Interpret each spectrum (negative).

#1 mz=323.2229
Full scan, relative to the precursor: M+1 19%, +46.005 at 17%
323.2228 37 C19H31O4- (precursor)
305.2123 100 C19H29O3- (loss of H2O)
-> Ion formula C19H31O4-; adduct and structure open. Elutes at 1.4 min. Collision energy 21.5.

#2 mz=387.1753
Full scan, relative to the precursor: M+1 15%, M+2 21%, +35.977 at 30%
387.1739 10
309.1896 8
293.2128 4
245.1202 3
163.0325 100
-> No confident match or formula. Elutes at 1.4 min. Collision energy 21.5.

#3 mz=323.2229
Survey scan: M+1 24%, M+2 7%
323.2225 39 C19H31O4- (precursor)
305.2118 100 C19H29O3- (loss of H2O)
-> Ion formula C19H31O4-; adduct and structure open. Elutes at 2.4 min. Collision energy 21.5.

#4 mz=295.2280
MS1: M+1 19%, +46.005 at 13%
295.2280 100 C18H31O3- (precursor)
277.2174 11 C18H29O2- (loss of H2O)
277.1825 1
277.1527 1
251.2015 4 C16H27O2- (loss of C2H4O)
238.1098 1
238.0665 8
210.1259 1 C12H18O3-•
195.1382 3 C12H19O2-
171.1019 3 C9H15O3-
129.0544 5
101.0596 1
98.9548 1
70.9639 2
70.9598 1
-> Ion formula C18H31O3-; adduct and structure open. Elutes at 2.3 min. Collision energy 21.5.

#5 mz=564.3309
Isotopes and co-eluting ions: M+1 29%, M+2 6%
504.3098 100 C25H47NO7P- (loss of C2H4O2)
279.2330 91 C18H31O2-
56.0357 6
-> Lipid: LPC 18:2 (C26H50NO7P, [M+HCOO]-). Elutes at 2.1 min. Collision energy 21.5.

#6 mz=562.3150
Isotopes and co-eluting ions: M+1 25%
502.2940 93 C25H45NO7P- (loss of C2H4O2)
277.2173 100 C18H29O2-
165.9781 3
163.0324 7
-> Lipid: LPC 18:3 (C26H48NO7P, [M+HCOO]-). The chain is known only by its carbons and double bonds. Elutes at 1.5 min. Collision energy 21.5.

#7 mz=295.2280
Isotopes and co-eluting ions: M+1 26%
295.2279 100 C18H31O3- (precursor)
277.2174 6 C18H29O2- (loss of H2O)
195.1383 5 C12H19O2-
70.9607 1
-> Ion formula C18H31O3-; adduct and structure open. Likely class: Fatty Acyls. Elutes at 1.7 min. Collision energy 21.5.

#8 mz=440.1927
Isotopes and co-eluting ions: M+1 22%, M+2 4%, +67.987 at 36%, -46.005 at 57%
394.1871 24 C20H28NO7- (loss of CH2O2)
334.1662 100 C18H24NO5-
294.1710 3
-> Ion formula C21H30NO9-; adduct and structure open. Elutes at 1.5 min. Collision energy 21.5.

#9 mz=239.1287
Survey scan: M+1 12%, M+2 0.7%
239.1287 23 C13H19O4- (precursor)
195.1383 100 C12H19O2- (loss of CO2)
154.0625 15
101.0594 5
-> Likely formula C13H20O4 ([M-H]-, ion C13H19O4-). Elutes at 1.4 min. Collision energy 21.5.
Possible structures for C13H20O4 [M-H]- (probability): CC(C)CC(=O)C1=C(O)C(CC(C)C)OC1=O 0.07 | CC(C)(C)C(=O)C1(O)OC(=O)C=C1C(C)(C)C (in silico) 0.07 | other 0.86

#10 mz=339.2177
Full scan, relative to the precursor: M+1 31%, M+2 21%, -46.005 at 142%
339.2183 88 C19H31O5- (precursor)
321.2071 100 C19H29O4- (loss of H2O)
303.1957 5 C19H27O3- (loss of 2 H2O)
295.2283 4
293.2108 4
253.1439 5 C14H21O4- (loss of C5H10O)
237.1487 11 C14H21O3-
176.0042 4
171.1017 43 C9H15O3-
167.1069 25 C10H15O2-
165.0906 4
163.0322 10
125.0959 15
-> Ion formula C19H31O5-; adduct and structure open. Elutes at 1.5 min. Collision energy 21.5.

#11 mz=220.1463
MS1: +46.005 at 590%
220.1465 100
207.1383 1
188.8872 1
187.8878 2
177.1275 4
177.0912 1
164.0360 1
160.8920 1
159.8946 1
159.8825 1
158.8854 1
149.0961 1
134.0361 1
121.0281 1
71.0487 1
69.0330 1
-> No annotation. Elutes at 1.2 min. Collision energy 21.5.

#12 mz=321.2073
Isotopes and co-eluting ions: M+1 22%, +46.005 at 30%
321.2069 87 C19H29O4- (precursor)
303.1967 100 C19H27O3- (loss of H2O)
259.2062 10 C18H27O- (loss of CH2O3)
199.1697 4 C12H23O2-
80.9636 3
-> Likely formula C19H30O4 ([M-H]-, ion C19H29O4-). Elutes at 1.5 min. Collision energy 21.5.

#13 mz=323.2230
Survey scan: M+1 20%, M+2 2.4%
323.2227 61 C19H31O4- (precursor)
305.2122 100 C19H29O3- (loss of H2O)
-> Ion formula C19H31O4-; adduct and structure open. Elutes at 1.2 min. Collision energy 21.5.

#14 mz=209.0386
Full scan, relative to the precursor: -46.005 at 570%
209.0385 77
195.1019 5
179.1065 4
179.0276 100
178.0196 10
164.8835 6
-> No annotation. Elutes at 1.3 min. Collision energy 21.5.

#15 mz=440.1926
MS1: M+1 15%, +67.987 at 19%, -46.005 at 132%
394.1869 34 C20H28NO7- (loss of CH2O2)
376.1758 4
358.1676 3
334.1662 100 C18H24NO5-
296.0322 18
294.1714 4
221.9808 3
164.0355 4
163.0325 12
99.0072 3
-> Ion formula C21H30NO9-; adduct and structure open. Elutes at 1.3 min. Collision energy 21.5.

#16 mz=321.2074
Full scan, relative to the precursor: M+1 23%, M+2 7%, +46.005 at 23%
321.2068 70 C19H29O4- (precursor)
303.1967 100 C19H27O3- (loss of H2O)
259.2065 14 C18H27O- (loss of CH2O3)
237.1497 5 C14H21O3- (loss of C5H8O)
69.0261 14
-> Ion formula C19H29O4-; adduct and structure open. Elutes at 1.3 min. Collision energy 21.5.

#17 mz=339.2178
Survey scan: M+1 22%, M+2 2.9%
339.2171 35 C19H31O5- (precursor)
321.2072 100 C19H29O4- (loss of H2O)
303.1965 6 C19H27O3- (loss of 2 H2O)
253.1443 6 C14H21O4- (loss of C5H10O)
237.1494 16 C14H21O3-
171.1017 14 C9H15O3-
167.1068 6 C10H15O2-
163.0324 7
-> Likely formula C19H32O5 ([M-H]-, ion C19H31O5-). Elutes at 1.3 min. Collision energy 21.5.

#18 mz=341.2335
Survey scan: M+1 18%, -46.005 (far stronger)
295.2281 100 C18H31O3- (loss of CH2O2)
295.1969 7
227.1280 59 C12H19O4-
192.9282 12
163.0323 18
162.0254 7
150.0013 7
149.9359 13
147.9212 5
146.9221 19
98.9693 5
97.0153 5
90.9321 8
88.9683 5
82.8886 5
70.0428 36
70.0385 17
-> Ion formula C19H33O5-; adduct and structure open. Elutes at 1.8 min. Collision energy 21.5.

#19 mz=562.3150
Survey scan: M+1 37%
502.2941 100 C25H45NO7P- (loss of C2H4O2)
277.2174 53 C18H29O2-
224.0692 3
165.9781 8
163.0325 4
-> LPC 18:3, C26H48NO7P, [M+HCOO]-; lysophosphatidylcholine by its class-specific fragments. Elutes at 1.9 min. Collision energy 21.5.

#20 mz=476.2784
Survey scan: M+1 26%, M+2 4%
476.2784 33 C23H43NO7P- (precursor)
279.2330 100 C18H31O2-
-> Likely formula C23H44NO7P ([M-H]-, ion C23H43NO7P-). Elutes at 2.2 min. Collision energy 21.5.

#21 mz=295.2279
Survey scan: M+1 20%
295.2277 100 C18H31O3- (precursor)
277.2173 8 C18H29O2- (loss of H2O)
195.1384 4 C12H19O2-
171.1016 2 C9H15O3-
-> Ion formula C18H31O3-; adduct and structure open. Elutes at 1.9 min. Collision energy 21.5.

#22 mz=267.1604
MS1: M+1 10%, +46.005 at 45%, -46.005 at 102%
267.1598 100 C15H23O4- (precursor)
223.2042 3
223.1699 25 C14H23O2- (loss of CO2)
221.1547 9 C14H21O2- (loss of CH2O2)
210.0892 6 C11H14O4-•
141.0909 4
112.9845 4
89.9065 1
87.9144 1
60.9737 2
59.0123 3
-> Ion formula C15H23O4-; adduct and structure open. Elutes at 1.9 min. Collision energy 21.5.

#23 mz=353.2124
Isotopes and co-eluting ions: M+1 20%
353.2126 100 C23H29O3- (precursor)
317.1701 1
177.0918 1 C11H13O2-
163.1134 1 C11H15O-
163.0327 1
-> Ion formula C23H29O3-; adduct and structure open. Elutes at 2.3 min. Collision energy 21.5.
Possible structures for C23H30O3 [M-H]- (probability): Cc1cc(C(C)(C)C)cc(Cc2cc(C(C)(C)C)cc(C=O)c2O)c1O 0.25 | other 0.75

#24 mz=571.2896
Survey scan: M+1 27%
571.2890 100 C25H48O12P- (precursor)
519.1625 1
428.8832 1
407.2223 3
391.2272 4
319.0260 1
315.0487 3 C9H16O10P-
267.8392 1
255.2330 5 C16H31O2-
241.0115 3 C6H10O8P-
208.9504 1
197.9662 1
165.9782 2
163.0329 6
156.8255 1
152.9946 5
112.9841 2
-> LPI 16:0, C25H49O12P, [M-H]-; lysophosphatidylinositol by its class-specific fragments. Elutes at 2.2 min. Collision energy 21.5.

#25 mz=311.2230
311.2211 100 C18H31O4- (precursor)
293.2127 7 C18H29O3- (loss of H2O)
223.1337 6 C13H19O3- (loss of C5H12O)
201.1122 4 C10H17O4-
183.0103 5
171.1019 22 C9H15O3-
-> Likely formula C18H32O4 ([M-H]-, ion C18H31O4-). Elutes at 1.7 min. Collision energy 21.5.

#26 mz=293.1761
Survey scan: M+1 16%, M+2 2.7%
293.1759 45 C17H25O4- (precursor)
264.1701 7
236.1048 100 C13H16O4-•
221.1541 73 C14H21O2- (loss of C3H4O2)
211.9968 7
200.8584 33
196.1909 6
-> Likely formula C17H26O4 ([M-H]-, ion C17H25O4-). Elutes at 0.5 min. Collision energy 21.5.
Possible structures for C17H26O4 [M-H]- (probability): CC(C)(C)C1=CC(O)(CCC(=O)O)C=C(C(C)(C)C)C1=O 0.35 | CCOC(=O)C1=CC(O)(C(C)(C)C)C(=O)C(C(C)(C)C)=C1 0.04 | (3,5-ditert-butyl-4-hydroxyphenyl) 3-hydroxypropanoate, CC(C)(C)c1cc(OC(=O)CCO)cc(C(C)(C)C)c1O 0.04 | other 0.57

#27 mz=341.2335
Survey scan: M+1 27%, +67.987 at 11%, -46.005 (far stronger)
331.7543 5
303.1552 5
297.2433 15 C18H33O3- (loss of CO2)
295.2280 100 C18H31O3- (loss of CH2O2)
234.0039 5
228.0438 5
227.1291 39 C12H19O4-
206.8739 6
193.9263 10
192.9285 9
163.0324 83
161.0944 5
149.9354 10
146.9222 13
134.1021 5
129.0544 8
90.9320 6
75.0073 5
-> Ion formula C19H33O5-; adduct and structure open. Elutes at 2.0 min. Collision energy 21.5.

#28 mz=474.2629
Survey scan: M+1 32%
474.2625 63 C23H41NO7P- (precursor)
277.2173 100 C18H29O2-
196.0370 8 C5H11NO5P-
163.0325 5
150.0008 29
-> [M-H]- of LPE 18:3, C23H42NO7P (rule-based lipid annotation). The chain is known only by its carbons and double bonds. Elutes at 2.0 min. Collision energy 21.5.

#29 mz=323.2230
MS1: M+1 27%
323.2226 40 C19H31O4- (precursor)
305.2119 100 C19H29O3- (loss of H2O)
69.0717 16 C5H9-
-> Ion formula C19H31O4-; adduct and structure open. Elutes at 2.2 min. Collision energy 21.5.

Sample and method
Sample origin: Solanum lycopersicum
Acquired on: Thermo Q Exactive Plus Orbitrap
Treatment: control (no waterlogging)
Extract: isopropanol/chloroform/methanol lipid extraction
Material: roots
Strain: Moneymaker
Method: C30 reversed phase, negative mode
Run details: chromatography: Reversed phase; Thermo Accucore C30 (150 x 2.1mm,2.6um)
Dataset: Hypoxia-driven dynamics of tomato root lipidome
